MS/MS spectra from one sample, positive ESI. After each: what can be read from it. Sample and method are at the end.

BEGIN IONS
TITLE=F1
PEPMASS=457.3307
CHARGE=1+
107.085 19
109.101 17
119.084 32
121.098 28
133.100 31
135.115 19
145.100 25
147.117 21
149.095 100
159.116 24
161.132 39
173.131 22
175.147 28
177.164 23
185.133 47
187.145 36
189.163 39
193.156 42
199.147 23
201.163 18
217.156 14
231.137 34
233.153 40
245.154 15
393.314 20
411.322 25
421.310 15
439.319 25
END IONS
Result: Ion C29H45O4+, likely [M+H]+ of C29H44O4; structure open. Confidence 0.85. RT 379 s.
Possible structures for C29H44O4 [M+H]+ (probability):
- 30-Norhederagenin, C=C1CCC2(C(=O)O)CCC3(C)C(=CCC4C5(C)CCC(O)C(C)(CO)C5CCC43C)C2C1: 0.11
- CC(C)=CCCC1=C2C(CC3(C)C2CC(O)C2C4(C)CCC(O)C(C)C4CCC23C)OC1=O: 0.04
- none of these: 0.85
Peak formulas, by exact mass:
- 107.085 = C8H11+
- 109.101 = C8H13+
- 119.084 = C9H11+
- 133.100 = C10H13+
- 135.115 = C10H15+
- 145.100 = C11H13+
- 147.117 = C11H15+
- 149.095 = C10H13O+
- 159.116 = C12H15+
- 161.132 = C12H17+
- 173.131 = C13H17+
- 175.147 = C13H19+
- 177.164 = C13H21+
- 185.133 = C14H17+
- 189.163 = C14H21+
- 193.156 = C13H21O+
- 199.147 = C15H19+
- 201.163 = C15H21+
- 231.137 = C15H19O2+
- 233.153 = C15H21O2+
- 393.314 = C28H41O+ loss of CH2O2 + H2O
- 411.322 = C28H43O2+ loss of CH2O2
- 421.310 = C29H41O2+ loss of 2 H2O
- 439.319 = C29H43O3+ loss of H2O

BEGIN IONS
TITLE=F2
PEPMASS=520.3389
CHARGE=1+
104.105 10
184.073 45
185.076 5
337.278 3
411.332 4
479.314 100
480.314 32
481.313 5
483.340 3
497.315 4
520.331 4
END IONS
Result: Ion formula C26H51NO7P+; adduct and structure open. Confidence 0.95. RT 380 s.
Peak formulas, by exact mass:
- 184.073 = C5H15NO4P+
- 479.314 = C24H48O7P+ loss of C2H3N
- 520.331 = precursor

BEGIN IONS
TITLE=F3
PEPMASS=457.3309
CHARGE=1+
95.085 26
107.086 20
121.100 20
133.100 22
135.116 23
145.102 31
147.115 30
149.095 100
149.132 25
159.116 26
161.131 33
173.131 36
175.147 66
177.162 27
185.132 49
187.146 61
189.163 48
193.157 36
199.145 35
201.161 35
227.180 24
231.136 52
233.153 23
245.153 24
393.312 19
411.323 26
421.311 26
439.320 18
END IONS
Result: Ion C29H45O4+, likely [M+H]+ of C29H44O4; structure open. Confidence 0.84. RT 396 s.
Possible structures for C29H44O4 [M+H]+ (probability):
- 30-Norhederagenin, C=C1CCC2(C(=O)O)CCC3(C)C(=CCC4C5(C)CCC(O)C(C)(CO)C5CCC43C)C2C1: 0.11
- CC(C)=CCCC1=C2C(CC3(C)C2CC(O)C2C4(C)CCC(O)C(C)C4CCC23C)OC1=O: 0.04
- none of these: 0.85
Peak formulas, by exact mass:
- 95.085 = C7H11+
- 107.086 = C8H11+
- 121.100 = C9H13+
- 133.100 = C10H13+
- 135.116 = C10H15+
- 147.115 = C11H15+
- 149.095 = C10H13O+
- 149.132 = C11H17+
- 159.116 = C12H15+
- 161.131 = C12H17+
- 173.131 = C13H17+
- 175.147 = C13H19+
- 177.162 = C13H21+
- 185.132 = C14H17+
- 187.146 = C14H19+
- 189.163 = C14H21+
- 193.157 = C13H21O+
- 201.161 = C15H21+
- 231.136 = C15H19O2+
- 233.153 = C15H21O2+
- 245.153 = C16H21O2+
- 393.312 = C28H41O+ loss of CH2O2 + H2O
- 411.323 = C28H43O2+ loss of CH2O2
- 439.320 = C29H43O3+ loss of H2O

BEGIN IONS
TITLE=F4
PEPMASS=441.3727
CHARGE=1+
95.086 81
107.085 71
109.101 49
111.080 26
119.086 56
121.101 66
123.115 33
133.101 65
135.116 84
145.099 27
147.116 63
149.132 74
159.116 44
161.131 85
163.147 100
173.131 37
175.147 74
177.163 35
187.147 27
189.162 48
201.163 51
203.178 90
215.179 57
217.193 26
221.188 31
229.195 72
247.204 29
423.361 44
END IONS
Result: Level 2: Soyaspongenol C | C30H48O2 | [M+H]+ | CC1(C)C=CC2(C)CCC3(C)C(=CCC4C5(C)CCC(O)C(C)(CO)C5CCC43C)C2C1 Isomers are not excluded. (Lipids and lipid-like molecules / Prenol lipids). RT 438 s.
Peak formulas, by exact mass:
- 95.086 = C7H11+
- 107.085 = C8H11+
- 109.101 = C8H13+
- 111.080 = C7H11O+
- 119.086 = C9H11+
- 121.101 = C9H13+
- 123.115 = C9H15+
- 133.101 = C10H13+
- 135.116 = C10H15+
- 145.099 = C11H13+
- 147.116 = C11H15+
- 149.132 = C11H17+
- 159.116 = C12H15+
- 161.131 = C12H17+
- 163.147 = C12H19+
- 173.131 = C13H17+
- 175.147 = C13H19+
- 177.163 = C13H21+
- 187.147 = C14H19+
- 189.162 = C14H21+
- 201.163 = C15H21+
- 203.178 = C15H23+
- 215.179 = C16H23+
- 217.193 = C16H25+
- 221.188 = C15H25O+
- 229.195 = C17H25+
- 247.204 = C17H27O+
- 423.361 = C30H47O+ loss of H2O

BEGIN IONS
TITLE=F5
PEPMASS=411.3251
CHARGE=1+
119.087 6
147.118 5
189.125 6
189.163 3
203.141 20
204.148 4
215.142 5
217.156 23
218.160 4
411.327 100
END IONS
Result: Ion formula C28H43O2+; adduct and structure open. Confidence 0.91. RT 453 s.
Peak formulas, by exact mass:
- 189.125 = C13H17O+
- 189.163 = C14H21+
- 203.141 = C14H19O+
- 215.142 = C15H19O+
- 217.156 = C15H21O+
- 411.327 = precursor

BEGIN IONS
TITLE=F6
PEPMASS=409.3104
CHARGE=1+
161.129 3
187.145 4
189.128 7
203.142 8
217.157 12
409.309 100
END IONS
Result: Ion formula C28H41O2+; adduct and structure open. Confidence 0.93. RT 470 s.
Peak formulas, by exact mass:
- 203.142 = C14H19O+
- 217.157 = C15H21O+
- 409.309 = precursor

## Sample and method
Species: Mus musculus
Instrument: maXis
Run details: treatment: control (no stimulation); time: post-injection day 5; material: fecal pellet; genotype: ChAT-Cre; latitude and longitude as deposited: 34.15 N, 118.14 W; method: C18 UHPLC maXis positive; extract: 50% methanol
Title: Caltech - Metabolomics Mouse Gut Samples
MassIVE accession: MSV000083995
